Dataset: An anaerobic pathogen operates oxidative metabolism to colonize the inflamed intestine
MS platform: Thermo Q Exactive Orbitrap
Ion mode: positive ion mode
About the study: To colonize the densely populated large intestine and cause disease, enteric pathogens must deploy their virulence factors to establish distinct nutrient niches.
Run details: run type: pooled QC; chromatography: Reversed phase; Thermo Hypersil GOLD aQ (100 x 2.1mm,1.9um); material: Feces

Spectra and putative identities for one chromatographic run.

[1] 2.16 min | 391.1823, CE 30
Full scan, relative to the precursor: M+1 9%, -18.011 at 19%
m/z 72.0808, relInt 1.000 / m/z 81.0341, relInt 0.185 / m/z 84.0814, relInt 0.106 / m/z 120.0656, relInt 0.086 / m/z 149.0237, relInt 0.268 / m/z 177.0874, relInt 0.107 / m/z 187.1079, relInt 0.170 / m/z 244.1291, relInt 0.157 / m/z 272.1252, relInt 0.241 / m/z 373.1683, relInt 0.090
C15H27N4O8+; most likely C15H26N4O8 as [M+H]+. No structure assigned. Estimated probability 0.98.
Peak formulas, by exact mass: 72.0808 = C4H10N+; 81.0341 = C5H5O+; 84.0814 = C5H10N+; 120.0656 = C4H10NO3+; 149.0237 = C8H5O3+; 177.0874 = C6H13N2O4+; 187.1079 = C8H15N2O3+; 244.1291 = C10H18N3O4+ (C5H9NO4 lost); 272.1252 = C11H18N3O5+ (C4H9NO3 lost)
Ranked candidates for C15H26N4O8 [M+H]+: CC(C)C(NC(=O)C(CC(=O)O)NC(=O)CN)C(=O)NC(C(=O)O)C(C)O (in silico) 0.15; other 0.85

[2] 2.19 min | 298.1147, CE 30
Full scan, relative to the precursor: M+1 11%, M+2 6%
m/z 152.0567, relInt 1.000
Ion formula C11H16N5O5+; adduct and structure open. Estimated probability 1.00.
Peak formulas, by exact mass: 152.0567 = C5H6N5O+ (C6H10O4 lost)

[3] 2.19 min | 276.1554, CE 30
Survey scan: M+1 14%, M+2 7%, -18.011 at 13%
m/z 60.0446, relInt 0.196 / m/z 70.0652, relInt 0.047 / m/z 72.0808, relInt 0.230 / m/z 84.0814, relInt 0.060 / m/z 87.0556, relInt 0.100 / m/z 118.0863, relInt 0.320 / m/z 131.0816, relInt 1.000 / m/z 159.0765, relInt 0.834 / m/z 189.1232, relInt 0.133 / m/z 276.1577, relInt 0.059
C11H22N3O5+; most likely C11H21N3O5 as [M+H]+. No structure assigned. Likely class: Carboxylic acids and derivatives. Estimated probability 0.98.
Peak formulas, by exact mass: 60.0446 = C2H6NO+; 70.0652 = C4H8N+; 72.0808 = C4H10N+; 84.0814 = C5H10N+ (C6H12N2O5 lost); 87.0556 = C3H7N2O+ (C8H15NO4 lost); 118.0863 = C5H12NO2+ (C6H10N2O3 lost); 131.0816 = C5H11N2O2+ (C6H11NO3 lost); 159.0765 = C6H11N2O3+ (C5H11NO2 lost); 189.1232 = C8H17N2O3+ (C3H5NO2 lost); 276.1577 = precursor
Ranked candidates for C11H21N3O5 [M+H]+: Ser-Ala-Val, CC(NC(=O)C(N)CO)C(=O)NC(C(=O)O)C(C)C 0.41; Ala-Ser-Val, CC(N)C(=O)NC(CO)C(=O)NC(C(=O)O)C(C)C 0.03; other 0.56

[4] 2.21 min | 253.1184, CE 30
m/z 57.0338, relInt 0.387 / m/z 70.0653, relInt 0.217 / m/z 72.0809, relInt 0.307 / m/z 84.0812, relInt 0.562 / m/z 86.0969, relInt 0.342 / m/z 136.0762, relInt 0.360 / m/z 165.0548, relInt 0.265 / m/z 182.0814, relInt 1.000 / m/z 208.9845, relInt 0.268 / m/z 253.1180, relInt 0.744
C12H17N2O4+; most likely C12H16N2O4 as [M+H]+. No structure assigned. Estimated probability 0.94.
Peak formulas, by exact mass: 57.0338 = C3H5O+ (C9H12N2O3 lost); 70.0653 = C4H8N+ (C8H9NO4 lost); 72.0809 = C4H10N+ (C8H7NO4 lost); 84.0812 = C5H10N+ (C7H7NO4 lost); 86.0969 = C5H12N+ (C7H5NO4 lost); 136.0762 = C8H10NO+ (C4H7NO3 lost); 165.0548 = C9H9O3+ (C3H8N2O lost); 182.0814 = C9H12NO3+ (C3H5NO lost); 253.1180 = precursor
Ranked candidates for C12H16N2O4 [M+H]+: CC(N)C(=O)NC(Cc1ccc(O)cc1)C(=O)O 0.44; CNCC(=O)NC(Cc1ccc(O)cc1)C(=O)O 0.19; H-Beta-Ala-Tyr-OH, NCCC(=O)NC(Cc1ccc(O)cc1)C(=O)O 0.07; other 0.30

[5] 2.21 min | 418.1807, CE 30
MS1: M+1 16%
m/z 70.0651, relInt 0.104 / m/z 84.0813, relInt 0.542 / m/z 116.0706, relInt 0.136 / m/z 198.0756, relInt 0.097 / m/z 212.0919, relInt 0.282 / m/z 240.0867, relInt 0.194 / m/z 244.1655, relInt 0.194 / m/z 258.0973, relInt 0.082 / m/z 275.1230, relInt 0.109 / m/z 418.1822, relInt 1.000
C17H28N3O9+; most likely C17H27N3O9 as [M+H]+. No structure assigned. Likely class: Carboxylic acids and derivatives. Estimated probability 0.96.
Peak formulas, by exact mass: 70.0651 = C4H8N+; 84.0813 = C5H10N+; 116.0706 = C5H10NO2+; 198.0756 = C9H12NO4+; 212.0919 = C10H14NO4+; 240.0867 = C11H14NO5+ (C6H14N2O4 lost); 244.1655 = C11H22N3O3+ (C6H6O6 lost); 258.0973 = C11H16NO6+ (C6H12N2O3 lost); 275.1230 = C11H19N2O6+ (C6H9NO3 lost); 418.1822 = precursor

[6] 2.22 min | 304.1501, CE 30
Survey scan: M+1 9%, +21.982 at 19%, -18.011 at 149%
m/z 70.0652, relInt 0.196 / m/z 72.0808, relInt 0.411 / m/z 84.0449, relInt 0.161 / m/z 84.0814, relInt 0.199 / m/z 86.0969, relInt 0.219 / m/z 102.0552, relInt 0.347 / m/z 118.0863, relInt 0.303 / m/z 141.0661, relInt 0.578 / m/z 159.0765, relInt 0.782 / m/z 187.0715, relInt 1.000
C12H22N3O6+; most likely C12H21N3O6 as [M+H]+. No structure assigned. Estimated probability 0.98.
Peak formulas, by exact mass: 70.0652 = C4H8N+; 72.0808 = C4H10N+; 84.0449 = C4H6NO+; 84.0814 = C5H10N+; 86.0969 = C5H12N+; 102.0552 = C4H8NO2+; 118.0863 = C5H12NO2+ (C7H10N2O4 lost); 141.0661 = C6H9N2O2+ (C6H13NO4 lost); 159.0765 = C6H11N2O3+ (C6H11NO3 lost); 187.0715 = C7H11N2O4+ (C5H11NO2 lost)

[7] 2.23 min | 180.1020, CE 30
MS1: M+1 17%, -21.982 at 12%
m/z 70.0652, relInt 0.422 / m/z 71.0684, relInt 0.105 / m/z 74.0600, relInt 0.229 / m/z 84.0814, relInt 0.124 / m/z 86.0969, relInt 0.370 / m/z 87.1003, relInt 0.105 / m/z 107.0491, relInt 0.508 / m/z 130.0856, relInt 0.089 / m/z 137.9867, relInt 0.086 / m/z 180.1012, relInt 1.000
Ion formula C10H14NO2+; adduct and structure open. Estimated probability 0.99.
Peak formulas, by exact mass: 70.0652 = C4H8N+ (C6H6O2 lost); 74.0600 = C3H8NO+ (C7H6O lost); 84.0814 = C5H10N+ (C5H4O2 lost); 107.0491 = C7H7O+ (C3H7NO lost); 130.0856 = C6H12NO2+ (C4H2 lost); 180.1012 = precursor

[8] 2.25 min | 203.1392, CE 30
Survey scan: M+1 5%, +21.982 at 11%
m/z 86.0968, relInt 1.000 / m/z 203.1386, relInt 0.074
C9H19N2O3+; most likely C9H18N2O3 as [M+H]+. No structure assigned. Estimated probability 0.98.
Peak formulas, by exact mass: 86.0968 = C5H12N+ (C4H7NO3 lost); 203.1386 = precursor
Ranked candidates for C9H18N2O3 [M+H]+: Ala-Ile, CCC(C)C(NC(=O)C(C)N)C(=O)O 0.24; Ala-Leu, CC(C)CC(NC(=O)C(C)N)C(=O)O 0.04; other 0.72

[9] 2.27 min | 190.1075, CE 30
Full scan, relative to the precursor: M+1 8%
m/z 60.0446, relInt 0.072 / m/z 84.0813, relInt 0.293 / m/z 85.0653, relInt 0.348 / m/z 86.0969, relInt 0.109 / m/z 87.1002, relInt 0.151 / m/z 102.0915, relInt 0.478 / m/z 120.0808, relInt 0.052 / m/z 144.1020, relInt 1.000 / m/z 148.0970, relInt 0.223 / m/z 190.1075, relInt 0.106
Ion formula C8H16NO4+; adduct and structure open. Estimated probability 1.00.
Peak formulas, by exact mass: 60.0446 = C2H6NO+ (C6H10O3 lost); 84.0813 = C5H10N+ (C3H6O4 lost); 85.0653 = C5H9O+ (C3H7NO3 lost); 86.0969 = C5H12N+ (C3H4O4 lost); 102.0915 = C5H12NO+ (C3H4O3 lost); 144.1020 = C7H14NO2+ (CH2O2 lost); 148.0970 = C6H14NO3+ (C2H2O lost); 190.1075 = precursor

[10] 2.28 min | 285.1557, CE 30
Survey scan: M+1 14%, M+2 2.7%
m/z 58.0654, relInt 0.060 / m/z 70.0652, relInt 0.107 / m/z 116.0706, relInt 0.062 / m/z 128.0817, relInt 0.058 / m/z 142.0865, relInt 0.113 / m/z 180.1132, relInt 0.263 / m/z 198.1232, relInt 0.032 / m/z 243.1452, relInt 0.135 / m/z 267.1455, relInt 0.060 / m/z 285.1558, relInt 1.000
C12H21N4O4+; most likely C12H20N4O4 as [M+H]+. No structure assigned. Estimated probability 0.77.
Peak formulas, by exact mass: 58.0654 = C3H8N+; 70.0652 = C4H8N+; 116.0706 = C5H10NO2+ (C7H11N3O2 lost); 128.0817 = C5H10N3O+ (C7H11NO3 lost); 142.0865 = C7H12NO2+ (C5H9N3O2 lost); 180.1132 = C9H14N3O+ (C3H7NO3 lost); 198.1232 = C9H16N3O2+ (C3H5NO2 lost); 243.1452 = C10H19N4O3+ (C2H2O lost); 267.1455 = C12H19N4O3+ (H2O lost); 285.1558 = precursor
Ranked candidates for C12H20N4O4 [M+H]+: CC(=O)NC(CCCN=C1NC(=O)C(C)N1C)C(=O)O (in silico) 0.13; other 0.87

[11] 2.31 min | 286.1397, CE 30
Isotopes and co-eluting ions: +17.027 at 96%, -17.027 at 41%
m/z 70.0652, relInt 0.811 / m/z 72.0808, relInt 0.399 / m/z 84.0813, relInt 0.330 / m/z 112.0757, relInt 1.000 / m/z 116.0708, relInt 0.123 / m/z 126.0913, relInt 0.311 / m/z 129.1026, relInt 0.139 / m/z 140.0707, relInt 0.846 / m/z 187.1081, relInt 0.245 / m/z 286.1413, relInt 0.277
C12H20N3O5+; most likely C12H19N3O5 as [M+H]+. No structure assigned. Likely class: Carboxylic acids and derivatives. Estimated probability 0.91.
Peak formulas, by exact mass: 70.0652 = C4H8N+; 72.0808 = C4H10N+; 84.0813 = C5H10N+; 112.0757 = C6H10NO+ (C6H10N2O4 lost); 116.0708 = C5H10NO2+ (C7H10N2O3 lost); 126.0913 = C7H12NO+ (C5H8N2O4 lost); 129.1026 = C6H13N2O+ (C6H7NO4 lost); 140.0707 = C7H10NO2+ (C5H10N2O3 lost); 187.1081 = C8H15N2O3+ (C4H5NO2 lost); 286.1413 = precursor
Ranked candidates for C12H19N3O5 [M+H]+: CC(=O)N1CCCC1C(=O)NC(CCC(N)=O)C(=O)O (in silico) 0.15; other 0.85

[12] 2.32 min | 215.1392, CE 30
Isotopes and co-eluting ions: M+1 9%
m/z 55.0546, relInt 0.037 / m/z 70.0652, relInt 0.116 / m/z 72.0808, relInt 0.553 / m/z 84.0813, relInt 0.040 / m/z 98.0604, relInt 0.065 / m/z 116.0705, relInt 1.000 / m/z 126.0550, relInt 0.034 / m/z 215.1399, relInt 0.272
[M+H]+, C10H18N2O3, CC(C)C(N)C(=O)N1CCCC1C(=O)O, Valylproline [level 2].
Peak formulas, by exact mass: 55.0546 = C4H7+ (C6H12N2O3 lost); 70.0652 = C4H8N+ pyrrolinium (proline/pyrrolidine immonium); 72.0808 = C4H10N+ valine immonium; 84.0813 = C5H10N+ (C5H9NO3 lost); 116.0705 = C5H10NO2+ (C5H9NO lost); 215.1399 = precursor
